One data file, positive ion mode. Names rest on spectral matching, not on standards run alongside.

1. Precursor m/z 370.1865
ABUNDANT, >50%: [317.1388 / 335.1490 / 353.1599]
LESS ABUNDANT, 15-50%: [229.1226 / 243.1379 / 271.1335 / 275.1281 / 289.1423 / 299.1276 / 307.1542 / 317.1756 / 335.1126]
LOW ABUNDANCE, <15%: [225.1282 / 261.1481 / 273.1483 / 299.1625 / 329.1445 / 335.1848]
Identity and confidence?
C18H28NO7+; most likely C18H24O7 as [M+NH4]+. No structure assigned. tR 4.5 min.
Peak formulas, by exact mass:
  353.1599 = C18H25O7+ (NH3 lost)
  335.1490 = C18H23O6+ (H2O + NH3 lost)
  317.1388 = C18H21O5+ (2 H2O + NH3 lost)
  307.1542 = C17H23O5+ (CH5NO2 lost)
  299.1276 = C18H19O4+ (H9NO3 lost)
  275.1281 = C16H19O4+ (C2H9NO3 lost)
  273.1483 = C17H21O3+ (CH7NO4 lost)
  271.1335 = C17H19O3+ (CH9NO4 lost)
  261.1481 = C16H21O3+ (C2H7NO4 lost)
  243.1379 = C16H19O2+ (C2H9NO5 lost)
  229.1226 = C15H17O2+ (C3H11NO5 lost)
  225.1282 = C16H17O+ (C2H11NO6 lost)

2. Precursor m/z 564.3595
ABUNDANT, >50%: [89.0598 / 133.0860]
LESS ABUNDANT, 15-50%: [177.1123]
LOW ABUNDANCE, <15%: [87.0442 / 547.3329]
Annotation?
[M+NH4]+ of dodecaethylene glycol (C24H50O13); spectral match. C(COCCOCCOCCOCCO)OCCOCCOCCOCCOCCOCCOCCO. Belongs to Organooxygen compounds. tR 4.5 min.
Peak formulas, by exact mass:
  547.3329 = C24H51O13+ (NH3 lost)
  177.1123 = C8H17O4+
  133.0860 = C6H13O3+
  89.0598 = C4H9O2+
  87.0442 = C4H7O2+

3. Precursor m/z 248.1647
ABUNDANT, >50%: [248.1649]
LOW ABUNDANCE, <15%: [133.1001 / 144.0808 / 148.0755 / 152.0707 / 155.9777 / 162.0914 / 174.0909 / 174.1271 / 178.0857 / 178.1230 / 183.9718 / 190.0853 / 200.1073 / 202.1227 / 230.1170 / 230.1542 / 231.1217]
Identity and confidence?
Composition C15H22NO2+; not identified further. tR 4.4 min.
Peak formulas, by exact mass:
  248.1649 = precursor
  230.1542 = C15H20NO+ (H2O lost)
  202.1227 = C13H16NO+ (C2H6O lost)
  200.1073 = C13H14NO+ (C2H8O lost)
  178.1230 = C11H16NO+ (C4H6O lost)
  178.0857 = C10H12NO2+ (C5H10 lost)
  174.1271 = C12H16N+ (C3H6O2 lost)
  174.0909 = C11H12NO+ (C4H10O lost)
  162.0914 = C10H12NO+ (C5H10O lost)
  152.0707 = C8H10NO2+ (C7H12 lost)
  148.0755 = C9H10NO+ (C6H12O lost)
  144.0808 = C10H10N+ (C5H12O2 lost)

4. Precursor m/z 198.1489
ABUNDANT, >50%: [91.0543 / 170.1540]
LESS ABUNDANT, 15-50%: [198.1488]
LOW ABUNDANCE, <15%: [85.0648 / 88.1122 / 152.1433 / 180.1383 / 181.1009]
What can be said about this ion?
Composition C11H20NO2+; not identified further. tR 4.8 min.
Peak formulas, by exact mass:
  198.1488 = precursor
  180.1383 = C11H18NO+ (H2O lost)
  170.1540 = C10H20NO+ (CO lost)
  152.1433 = C10H18N+ (CH2O2 lost)
  91.0543 = C7H7+ (C4H13NO2 lost)
  88.1122 = C5H14N+ (C6H6O2 lost)
  85.0648 = C5H9O+ (C6H11NO lost)

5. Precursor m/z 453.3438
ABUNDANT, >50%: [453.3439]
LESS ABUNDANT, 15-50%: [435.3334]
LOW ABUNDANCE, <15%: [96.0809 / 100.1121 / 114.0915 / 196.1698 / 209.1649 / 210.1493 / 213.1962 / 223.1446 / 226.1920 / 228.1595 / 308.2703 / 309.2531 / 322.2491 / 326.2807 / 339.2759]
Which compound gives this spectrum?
Composition C24H45N4O4+; not identified further. Likely class: Lactams. tR 4.6 min.
Peak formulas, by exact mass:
  453.3439 = precursor
  435.3334 = C24H43N4O3+ (H2O lost)
  339.2759 = C18H35N4O2+ (C6H10O2 lost)
  326.2807 = C18H36N3O2+ (C6H9NO2 lost)
  322.2491 = C18H32N3O2+ (C6H13NO2 lost)
  309.2531 = C18H33N2O2+ (C6H12N2O2 lost)
  308.2703 = C18H34N3O+ (C6H11NO3 lost)
  228.1595 = C12H22NO3+
  226.1920 = C12H24N3O+
  223.1446 = C12H19N2O2+
  213.1962 = C12H25N2O+
  210.1493 = C12H20NO2+
  209.1649 = C12H21N2O+
  196.1698 = C12H22NO+
  114.0915 = C6H12NO+
  100.1121 = C6H14N+
  96.0809 = C6H10N+

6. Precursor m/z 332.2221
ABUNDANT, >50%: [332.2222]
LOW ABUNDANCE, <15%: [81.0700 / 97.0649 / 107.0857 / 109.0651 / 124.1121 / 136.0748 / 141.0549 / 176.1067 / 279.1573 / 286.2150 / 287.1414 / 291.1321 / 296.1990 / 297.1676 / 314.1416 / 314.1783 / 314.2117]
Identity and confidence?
Composition C20H30NO3+; not identified further. tR 4.8 min.
Peak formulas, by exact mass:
  332.2222 = precursor
  314.2117 = C20H28NO2+ (H2O lost)
  176.1067 = C11H14NO+ (C9H16O2 lost)
  141.0549 = C7H9O3+ (C13H21N lost)
  136.0748 = C8H10NO+ (C12H20O2 lost)
  124.1121 = C8H14N+
  109.0651 = C7H9O+
  107.0857 = C8H11+
  97.0649 = C6H9O+
  81.0700 = C6H9+

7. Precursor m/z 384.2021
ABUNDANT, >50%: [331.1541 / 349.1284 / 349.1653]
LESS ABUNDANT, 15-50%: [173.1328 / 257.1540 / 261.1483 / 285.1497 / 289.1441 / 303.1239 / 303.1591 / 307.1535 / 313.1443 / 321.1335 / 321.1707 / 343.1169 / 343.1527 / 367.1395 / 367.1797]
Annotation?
C19H30NO7+; most likely C19H26O7 as [M+NH4]+. No structure assigned. tR 4.9 min.
Peak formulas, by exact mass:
  349.1653 = C19H25O6+ (H2O + NH3 lost)
  331.1541 = C19H23O5+ (2 H2O + NH3 lost)
  321.1707 = C18H25O5+ (CH5NO2 lost)
  321.1335 = C17H21O6+ (C2H9NO lost)
  313.1443 = C19H21O4+ (H9NO3 lost)
  307.1535 = C17H23O5+ (C2H7NO2 lost)
  303.1591 = C18H23O4+ (CH7NO3 lost)
  303.1239 = C17H19O5+ (C2H11NO2 lost)
  289.1441 = C17H21O4+ (C2H9NO3 lost)
  261.1483 = C16H21O3+ (C3H9NO4 lost)
  257.1540 = C17H21O2+ (C2H9NO5 lost)
  173.1328 = C13H17+

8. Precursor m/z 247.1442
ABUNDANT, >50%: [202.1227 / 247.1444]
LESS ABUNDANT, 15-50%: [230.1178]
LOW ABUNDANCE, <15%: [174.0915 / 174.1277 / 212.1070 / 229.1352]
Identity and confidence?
Composition C14H19N2O2+; not identified further. tR 5.0 min.
Peak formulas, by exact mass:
  247.1444 = precursor
  230.1178 = C14H16NO2+ (NH3 lost)
  212.1070 = C14H14NO+ (H2O + NH3 lost)
  202.1227 = C13H16NO+ (CH3NO lost)
  174.1277 = C12H16N+ (C2H3NO2 lost)
  174.0915 = C11H12NO+ (C3H7NO lost)

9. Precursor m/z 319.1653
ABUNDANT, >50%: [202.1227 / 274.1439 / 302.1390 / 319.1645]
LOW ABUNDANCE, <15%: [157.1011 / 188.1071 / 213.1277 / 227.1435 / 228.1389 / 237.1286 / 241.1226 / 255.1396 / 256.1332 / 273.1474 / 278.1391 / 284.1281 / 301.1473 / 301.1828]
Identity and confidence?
Best ion formula, uncertain: C17H23N2O4+. tR 5.0 min.
Peak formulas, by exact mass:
  319.1645 = precursor
  302.1390 = C17H20NO4+ (NH3 lost)
  284.1281 = C17H18NO3+ (H2O + NH3 lost)
  278.1391 = C15H20NO4+ (C2H3N lost)
  274.1439 = C16H20NO3+ (CH3NO lost)
  256.1332 = C16H18NO2+ (CH5NO2 lost)
  241.1226 = C16H17O2+ (CH6N2O2 lost)
  228.1389 = C15H18NO+ (C2H5NO3 lost)
  227.1435 = C16H19O+ (CH4N2O3 lost)
  213.1277 = C15H17O+ (C2H6N2O3 lost)
  202.1227 = C13H16NO+ (C4H7NO3 lost)
  188.1071 = C12H14NO+ (C5H9NO3 lost)
  157.1011 = C12H13+ (C5H10N2O4 lost)

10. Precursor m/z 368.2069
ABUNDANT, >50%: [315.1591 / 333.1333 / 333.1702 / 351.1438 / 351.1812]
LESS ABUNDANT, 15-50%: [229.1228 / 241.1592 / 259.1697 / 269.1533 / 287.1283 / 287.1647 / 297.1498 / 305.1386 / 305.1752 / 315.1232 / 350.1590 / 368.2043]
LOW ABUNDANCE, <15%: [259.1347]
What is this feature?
C19H30NO6+; most likely C19H26O6 as [M+NH4]+. No structure assigned. tR 5.1 min.
Peak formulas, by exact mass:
  368.2043 = precursor
  351.1812 = C19H27O6+ (NH3 lost)
  333.1702 = C19H25O5+ (H2O + NH3 lost)
  315.1591 = C19H23O4+ (2 H2O + NH3 lost)
  305.1752 = C18H25O4+ (CH5NO2 lost)
  305.1386 = C17H21O5+ (C2H9NO lost)
  287.1647 = C18H23O3+ (CH7NO3 lost)
  287.1283 = C17H19O4+ (C2H11NO2 lost)
  269.1533 = C18H21O2+ (CH9NO4 lost)
  259.1697 = C17H23O2+ (C2H7NO4 lost)
  241.1592 = C17H21O+ (C2H9NO5 lost)

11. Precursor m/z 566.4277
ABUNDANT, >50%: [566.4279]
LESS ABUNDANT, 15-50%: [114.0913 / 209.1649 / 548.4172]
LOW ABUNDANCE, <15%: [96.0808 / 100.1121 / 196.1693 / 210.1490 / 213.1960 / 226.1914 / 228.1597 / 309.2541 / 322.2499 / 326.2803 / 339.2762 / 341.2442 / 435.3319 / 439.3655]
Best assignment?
C30H56N5O5+; most likely C30H55N5O5 as [M+H]+. No structure assigned. Likely class: Lactams. tR 5.0 min.
Peak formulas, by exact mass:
  566.4279 = precursor
  548.4172 = C30H54N5O4+ (H2O lost)
  439.3655 = C24H47N4O3+ (C6H9NO2 lost)
  435.3319 = C24H43N4O3+ (C6H13NO2 lost)
  341.2442 = C18H33N2O4+
  339.2762 = C18H35N4O2+
  326.2803 = C18H36N3O2+
  322.2499 = C18H32N3O2+
  309.2541 = C18H33N2O2+
  228.1597 = C12H22NO3+
  226.1914 = C12H24N3O+
  213.1960 = C12H25N2O+
  210.1490 = C12H20NO2+
  209.1649 = C12H21N2O+
  196.1693 = C12H22NO+
  114.0913 = C6H12NO+
  100.1121 = C6H14N+
  96.0808 = C6H10N+

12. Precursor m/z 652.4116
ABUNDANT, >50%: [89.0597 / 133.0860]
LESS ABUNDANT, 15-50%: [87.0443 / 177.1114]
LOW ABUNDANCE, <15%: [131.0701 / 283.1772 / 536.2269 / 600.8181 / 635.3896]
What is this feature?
[M+NH4]+ of C28H58O15. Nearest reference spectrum HO-PEG14-OH, OCCOCCOCCOCCOCCOCCOCCOCCOCCOCCOCCOCCOCCOCCO; the fit is partial, so an isomer is as likely. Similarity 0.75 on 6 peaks. tR 4.8 min.
Peak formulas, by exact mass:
  177.1114 = C8H17O4+
  133.0860 = C6H13O3+
  131.0701 = C6H11O3+
  89.0597 = C4H9O2+
  87.0443 = C4H7O2+

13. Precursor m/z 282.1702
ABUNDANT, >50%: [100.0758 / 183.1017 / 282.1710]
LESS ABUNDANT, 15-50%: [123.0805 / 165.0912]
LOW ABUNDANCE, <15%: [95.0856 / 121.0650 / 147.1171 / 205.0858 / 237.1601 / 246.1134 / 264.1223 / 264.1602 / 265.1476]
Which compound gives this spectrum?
Composition C15H24NO4+; not identified further. tR 4.5 min.
Peak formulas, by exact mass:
  282.1710 = precursor
  264.1602 = C15H22NO3+ (H2O lost)
  205.0858 = C12H13O3+ (C3H11NO lost)
  183.1017 = C10H15O3+ (C5H9NO lost)
  165.0912 = C10H13O2+ (C5H11NO2 lost)
  147.1171 = C11H15+ (C4H9NO4 lost)
  123.0805 = C8H11O+ (C7H13NO3 lost)
  121.0650 = C8H9O+ (C7H15NO3 lost)
  100.0758 = C5H10NO+ (C10H14O3 lost)
  95.0856 = C7H11+ (C8H13NO4 lost)

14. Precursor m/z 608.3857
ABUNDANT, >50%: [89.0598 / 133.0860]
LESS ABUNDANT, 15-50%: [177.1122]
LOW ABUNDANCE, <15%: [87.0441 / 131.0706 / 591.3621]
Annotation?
Formula C26H54O14, ion [M+NH4]+. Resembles HO-PEG13-OH (OCCOCCOCCOCCOCCOCCOCCOCCOCCOCCOCCOCCOCCO) but not peak for peak; possibly an isomer. tR 4.6 min.
Peak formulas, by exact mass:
  177.1122 = C8H17O4+
  133.0860 = C6H13O3+
  89.0598 = C4H9O2+
  87.0441 = C4H7O2+

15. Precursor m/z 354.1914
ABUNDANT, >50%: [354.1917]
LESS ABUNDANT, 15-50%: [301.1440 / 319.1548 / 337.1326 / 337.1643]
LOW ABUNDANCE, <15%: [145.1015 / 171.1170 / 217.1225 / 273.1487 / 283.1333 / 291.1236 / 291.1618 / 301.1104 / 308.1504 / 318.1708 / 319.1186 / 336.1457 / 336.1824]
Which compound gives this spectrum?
Composition C18H28NO6+; not identified further. tR 4.4 min.
Peak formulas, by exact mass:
  354.1917 = precursor
  337.1643 = C18H25O6+ (NH3 lost)
  319.1548 = C18H23O5+ (H2O + NH3 lost)
  318.1708 = C18H24NO4+ (2 H2O lost)
  308.1504 = C16H22NO5+ (C2H6O lost)
  301.1440 = C18H21O4+ (2 H2O + NH3 lost)
  291.1236 = C16H19O5+ (C2H9NO lost)
  283.1333 = C18H19O3+ (H9NO3 lost)
  273.1487 = C17H21O3+ (CH7NO3 lost)
  217.1225 = C14H17O2+ (C4H11NO4 lost)
  171.1170 = C13H15+ (C5H13NO6 lost)
  145.1015 = C11H13+

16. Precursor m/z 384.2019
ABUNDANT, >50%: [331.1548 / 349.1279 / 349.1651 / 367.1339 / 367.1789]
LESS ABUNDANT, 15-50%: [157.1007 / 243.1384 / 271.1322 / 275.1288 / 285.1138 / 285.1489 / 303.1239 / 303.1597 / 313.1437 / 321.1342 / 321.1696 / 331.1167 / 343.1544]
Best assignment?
C19H30NO7+; most likely C19H26O7 as [M+NH4]+. No structure assigned. tR 4.5 min.
Peak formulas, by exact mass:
  349.1651 = C19H25O6+ (H2O + NH3 lost)
  331.1548 = C19H23O5+ (2 H2O + NH3 lost)
  321.1696 = C18H25O5+ (CH5NO2 lost)
  321.1342 = C17H21O6+ (C2H9NO lost)
  313.1437 = C19H21O4+ (H9NO3 lost)
  303.1597 = C18H23O4+ (CH7NO3 lost)
  303.1239 = C17H19O5+ (C2H11NO2 lost)
  285.1489 = C18H21O3+ (CH9NO4 lost)
  275.1288 = C16H19O4+ (C3H11NO3 lost)
  271.1322 = C17H19O3+ (C2H11NO4 lost)
  243.1384 = C16H19O2+ (C3H11NO5 lost)
  157.1007 = C12H13+

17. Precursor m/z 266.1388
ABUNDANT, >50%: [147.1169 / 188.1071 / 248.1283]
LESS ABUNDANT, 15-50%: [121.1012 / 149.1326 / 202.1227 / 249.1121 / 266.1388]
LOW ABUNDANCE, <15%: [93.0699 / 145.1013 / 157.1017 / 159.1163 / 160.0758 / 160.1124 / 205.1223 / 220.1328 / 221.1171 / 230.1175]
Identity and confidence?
Composition C14H20NO4+; not identified further. tR 5.0 min.
Peak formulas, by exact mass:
  266.1388 = precursor
  249.1121 = C14H17O4+ (NH3 lost)
  248.1283 = C14H18NO3+ (H2O lost)
  230.1175 = C14H16NO2+ (2 H2O lost)
  221.1171 = C13H17O3+ (CH3NO lost)
  220.1328 = C13H18NO2+ (CH2O2 lost)
  205.1223 = C13H17O2+ (CH3NO2 lost)
  202.1227 = C13H16NO+ (CH2O2 + H2O lost)
  188.1071 = C12H14NO+ (C2H6O3 lost)
  160.1124 = C11H14N+ (C3H6O4 lost)
  160.0758 = C10H10NO+ (C4H10O3 lost)
  159.1163 = C12H15+ (C2H5NO4 lost)
  157.1017 = C12H13+ (C2H7NO4 lost)
  149.1326 = C11H17+ (C3H3NO4 lost)
  147.1169 = C11H15+ (C3H5NO4 lost)
  145.1013 = C11H13+ (C3H7NO4 lost)
  121.1012 = C9H13+ (C5H7NO4 lost)
  93.0699 = C7H9+ (C7H11NO4 lost)

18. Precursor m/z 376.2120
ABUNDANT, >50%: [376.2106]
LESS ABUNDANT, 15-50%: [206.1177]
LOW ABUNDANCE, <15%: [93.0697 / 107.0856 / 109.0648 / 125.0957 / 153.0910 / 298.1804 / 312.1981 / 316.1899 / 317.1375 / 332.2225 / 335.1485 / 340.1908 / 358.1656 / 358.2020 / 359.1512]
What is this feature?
Composition C21H30NO5+; not identified further. tR 5.0 min.
Peak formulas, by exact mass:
  376.2106 = precursor
  358.2020 = C21H28NO4+ (H2O lost)
  340.1908 = C21H26NO3+ (2 H2O lost)
  332.2225 = C20H30NO3+ (CO2 lost)
  317.1375 = C18H21O5+ (C3H9N lost)
  316.1899 = C19H26NO3+ (C2H4O2 lost)
  298.1804 = C19H24NO2+ (C2H6O3 lost)
  206.1177 = C12H16NO2+ (C9H14O3 lost)
  153.0910 = C9H13O2+
  125.0957 = C8H13O+
  109.0648 = C7H9O+
  107.0856 = C8H11+
  93.0697 = C7H9+

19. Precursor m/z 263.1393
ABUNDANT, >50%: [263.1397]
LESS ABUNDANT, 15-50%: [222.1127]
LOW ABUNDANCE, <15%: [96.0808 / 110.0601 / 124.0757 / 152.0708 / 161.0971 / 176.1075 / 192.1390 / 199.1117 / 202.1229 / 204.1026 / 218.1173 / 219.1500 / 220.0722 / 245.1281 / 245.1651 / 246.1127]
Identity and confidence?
Composition C14H19N2O3+; not identified further. tR 4.6 min.
Peak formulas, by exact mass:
  263.1397 = precursor
  246.1127 = C14H16NO3+ (NH3 lost)
  245.1281 = C14H17N2O2+ (H2O lost)
  222.1127 = C12H16NO3+ (C2H3N lost)
  219.1500 = C13H19N2O+ (CO2 lost)
  218.1173 = C13H16NO2+ (CH3NO lost)
  204.1026 = C12H14NO2+ (C2H5NO lost)
  202.1229 = C13H16NO+ (CH3NO2 lost)
  192.1390 = C12H18NO+ (C2HNO2 lost)
  176.1075 = C11H14NO+ (C3H5NO2 lost)
  161.0971 = C11H13O+ (C3H6N2O2 lost)
  152.0708 = C8H10NO2+ (C6H9NO lost)
  124.0757 = C7H10NO+ (C7H9NO2 lost)
  110.0601 = C6H8NO+ (C8H11NO2 lost)
  96.0808 = C6H10N+ (C8H9NO3 lost)

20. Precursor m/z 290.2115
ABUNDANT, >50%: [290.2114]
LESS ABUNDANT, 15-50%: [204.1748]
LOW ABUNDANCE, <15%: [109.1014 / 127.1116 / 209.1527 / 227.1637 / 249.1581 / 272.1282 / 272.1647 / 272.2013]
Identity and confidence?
Composition C18H28NO2+; not identified further. tR 4.9 min.
Peak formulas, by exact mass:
  290.2114 = precursor
  272.2013 = C18H26NO+ (H2O lost)
  204.1748 = C14H22N+ (C4H6O2 lost)
  127.1116 = C8H15O+ (C10H13NO lost)
  109.1014 = C8H13+ (C10H15NO2 lost)

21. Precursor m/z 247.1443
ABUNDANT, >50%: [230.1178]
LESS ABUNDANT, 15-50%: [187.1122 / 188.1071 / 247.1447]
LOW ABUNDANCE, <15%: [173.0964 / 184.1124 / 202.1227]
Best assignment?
Composition C14H19N2O2+; not identified further. tR 4.4 min.
Peak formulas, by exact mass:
  247.1447 = precursor
  230.1178 = C14H16NO2+ (NH3 lost)
  202.1227 = C13H16NO+ (CH3NO lost)
  188.1071 = C12H14NO+ (C2H5NO lost)
  187.1122 = C13H15O+ (CH4N2O lost)
  184.1124 = C13H14N+ (CH5NO2 lost)
  173.0964 = C12H13O+ (C2H6N2O lost)

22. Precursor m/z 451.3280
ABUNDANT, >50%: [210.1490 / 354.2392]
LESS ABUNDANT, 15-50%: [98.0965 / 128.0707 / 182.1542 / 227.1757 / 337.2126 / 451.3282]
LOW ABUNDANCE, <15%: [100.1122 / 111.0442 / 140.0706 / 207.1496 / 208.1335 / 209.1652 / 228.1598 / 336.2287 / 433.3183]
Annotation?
Composition C24H43N4O4+; not identified further. Likely class: Lactams. tR 4.8 min.
Peak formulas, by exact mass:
  451.3282 = precursor
  433.3183 = C24H41N4O3+ (H2O lost)
  354.2392 = C18H32N3O4+ (C6H11N lost)
  337.2126 = C18H29N2O4+ (C6H14N2 lost)
  336.2287 = C18H30N3O3+ (C6H13NO lost)
  228.1598 = C12H22NO3+
  227.1757 = C12H23N2O2+
  210.1490 = C12H20NO2+
  209.1652 = C12H21N2O+
  208.1335 = C12H18NO2+
  207.1496 = C12H19N2O+
  182.1542 = C11H20NO+
  140.0706 = C7H10NO2+
  128.0707 = C6H10NO2+
  111.0442 = C6H7O2+
  100.1122 = C6H14N+
  98.0965 = C6H12N+

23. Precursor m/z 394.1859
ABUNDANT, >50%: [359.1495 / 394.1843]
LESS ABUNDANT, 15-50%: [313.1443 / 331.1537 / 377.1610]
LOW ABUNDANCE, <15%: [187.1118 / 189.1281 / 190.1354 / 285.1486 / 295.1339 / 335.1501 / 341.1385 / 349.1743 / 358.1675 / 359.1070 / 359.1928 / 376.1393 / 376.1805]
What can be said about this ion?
C20H28NO7+; most likely C20H24O7 as [M+NH4]+. No structure assigned. tR 4.6 min.
Peak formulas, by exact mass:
  394.1843 = precursor
  377.1610 = C20H25O7+ (NH3 lost)
  359.1495 = C20H23O6+ (H2O + NH3 lost)
  341.1385 = C20H21O5+ (2 H2O + NH3 lost)
  335.1501 = C18H23O6+ (C2H5NO lost)
  331.1537 = C19H23O5+ (CH5NO2 lost)
  313.1443 = C19H21O4+ (CH7NO3 lost)
  295.1339 = C19H19O3+ (CH9NO4 lost)
  285.1486 = C18H21O3+ (C2H7NO4 lost)
  189.1281 = C13H17O+
  187.1118 = C13H15O+

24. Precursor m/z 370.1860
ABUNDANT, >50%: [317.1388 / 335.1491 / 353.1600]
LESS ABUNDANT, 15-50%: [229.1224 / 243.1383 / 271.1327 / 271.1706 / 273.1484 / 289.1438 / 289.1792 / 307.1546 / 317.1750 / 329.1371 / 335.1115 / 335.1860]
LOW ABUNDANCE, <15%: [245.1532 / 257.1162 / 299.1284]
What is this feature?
C18H28NO7+; most likely C18H24O7 as [M+NH4]+. No structure assigned. tR 4.9 min.
Peak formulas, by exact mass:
  353.1600 = C18H25O7+ (NH3 lost)
  335.1491 = C18H23O6+ (H2O + NH3 lost)
  317.1388 = C18H21O5+ (2 H2O + NH3 lost)
  307.1546 = C17H23O5+ (CH5NO2 lost)
  299.1284 = C18H19O4+ (H9NO3 lost)
  289.1438 = C17H21O4+ (CH7NO3 lost)
  273.1484 = C17H21O3+ (CH7NO4 lost)
  271.1327 = C17H19O3+ (CH9NO4 lost)
  245.1532 = C16H21O2+ (C2H7NO5 lost)
  243.1383 = C16H19O2+ (C2H9NO5 lost)
  229.1224 = C15H17O2+ (C3H11NO5 lost)

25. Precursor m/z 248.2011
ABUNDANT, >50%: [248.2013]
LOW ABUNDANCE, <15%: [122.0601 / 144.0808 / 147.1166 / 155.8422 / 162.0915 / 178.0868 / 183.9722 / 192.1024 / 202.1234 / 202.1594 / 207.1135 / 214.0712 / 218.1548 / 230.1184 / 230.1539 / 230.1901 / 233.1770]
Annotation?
Composition C16H26NO+; not identified further. tR 4.3 min.
Peak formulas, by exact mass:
  248.2013 = precursor
  230.1901 = C16H24N+ (H2O lost)
  218.1548 = C14H20NO+ (C2H6 lost)
  202.1594 = C14H20N+ (C2H6O lost)
  162.0915 = C10H12NO+ (C6H14 lost)
  147.1166 = C11H15+ (C5H11NO lost)
  122.0601 = C7H8NO+ (C9H18 lost)

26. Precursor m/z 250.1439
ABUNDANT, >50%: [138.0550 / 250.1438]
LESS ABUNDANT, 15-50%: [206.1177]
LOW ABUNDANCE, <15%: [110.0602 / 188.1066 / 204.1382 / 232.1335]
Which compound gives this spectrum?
Composition C14H20NO3+; not identified further. tR 4.8 min.
Peak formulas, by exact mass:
  250.1438 = precursor
  232.1335 = C14H18NO2+ (H2O lost)
  206.1177 = C12H16NO2+ (C2H4O lost)
  204.1382 = C13H18NO+ (CH2O2 lost)
  188.1066 = C12H14NO+ (C2H6O2 lost)
  138.0550 = C7H8NO2+ (C7H12O lost)
  110.0602 = C6H8NO+ (C8H12O2 lost)

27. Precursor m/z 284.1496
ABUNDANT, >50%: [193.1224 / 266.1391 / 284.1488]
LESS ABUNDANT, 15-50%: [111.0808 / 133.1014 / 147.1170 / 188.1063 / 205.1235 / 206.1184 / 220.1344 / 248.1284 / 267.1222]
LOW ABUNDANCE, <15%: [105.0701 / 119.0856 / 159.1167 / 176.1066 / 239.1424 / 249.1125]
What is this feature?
Composition C14H22NO5+; not identified further. tR 4.4 min.
Peak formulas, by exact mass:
  284.1488 = precursor
  267.1222 = C14H19O5+ (NH3 lost)
  266.1391 = C14H20NO4+ (H2O lost)
  249.1125 = C14H17O4+ (H2O + NH3 lost)
  248.1284 = C14H18NO3+ (2 H2O lost)
  206.1184 = C12H16NO2+ (C2H6O3 lost)
  193.1224 = C12H17O2+ (C2H5NO3 lost)
  188.1063 = C12H14NO+ (C2H8O4 lost)
  176.1066 = C11H14NO+ (C3H8O4 lost)
  159.1167 = C12H15+ (C2H7NO5 lost)
  147.1170 = C11H15+ (C3H7NO5 lost)
  133.1014 = C10H13+ (C4H9NO5 lost)
  119.0856 = C9H11+ (C5H11NO5 lost)
  111.0808 = C7H11O+ (C7H11NO4 lost)
  105.0701 = C8H9+ (C6H13NO5 lost)

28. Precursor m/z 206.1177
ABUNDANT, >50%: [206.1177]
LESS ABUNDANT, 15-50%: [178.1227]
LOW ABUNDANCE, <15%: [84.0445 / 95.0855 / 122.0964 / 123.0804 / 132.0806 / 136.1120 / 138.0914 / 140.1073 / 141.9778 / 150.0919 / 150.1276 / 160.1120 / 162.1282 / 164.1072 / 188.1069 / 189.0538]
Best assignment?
Composition C12H16NO2+; not identified further. tR 4.9 min.
Peak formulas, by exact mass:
  206.1177 = precursor
  188.1069 = C12H14NO+ (H2O lost)
  178.1227 = C11H16NO+ (CO lost)
  164.1072 = C10H14NO+ (C2H2O lost)
  162.1282 = C11H16N+ (CO2 lost)
  160.1120 = C11H14N+ (CH2O2 lost)
  150.1276 = C10H16N+ (C2O2 lost)
  150.0919 = C9H12NO+ (C3H4O lost)
  140.1073 = C8H14NO+ (C4H2O lost)
  138.0914 = C8H12NO+ (C4H4O lost)
  136.1120 = C9H14N+ (C3H2O2 lost)
  132.0806 = C9H10N+ (C3H6O2 lost)
  123.0804 = C8H11O+ (C4H5NO lost)
  122.0964 = C8H12N+ (C4H4O2 lost)
  95.0855 = C7H11+ (C5H5NO2 lost)
  84.0445 = C4H6NO+ (C8H10O lost)

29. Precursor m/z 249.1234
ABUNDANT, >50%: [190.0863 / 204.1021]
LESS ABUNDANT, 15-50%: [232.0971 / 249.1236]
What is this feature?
C13H17N2O3+; most likely C13H16N2O3 as [M+H]+. No structure assigned. tR 5.0 min.
Peak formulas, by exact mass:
  249.1236 = precursor
  232.0971 = C13H14NO3+ (NH3 lost)
  204.1021 = C12H14NO2+ (CH3NO lost)
  190.0863 = C11H12NO2+ (C2H5NO lost)
Ranked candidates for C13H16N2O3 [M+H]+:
  2-(5-methoxy-1,3-dimethyl-2-oxoindol-3-yl)acetamide, COc1ccc2c(c1)C(C)(CC(N)=O)C(=O)N2C: 0.30
  not listed: 0.70

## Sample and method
Source given for the study: environmental samples
MS platform: Q Exactive
Extract: solid phase extraction (PPL), methanol
Method: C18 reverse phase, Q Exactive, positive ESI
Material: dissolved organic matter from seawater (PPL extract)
Title: Lab ETNP 2017 and 2018
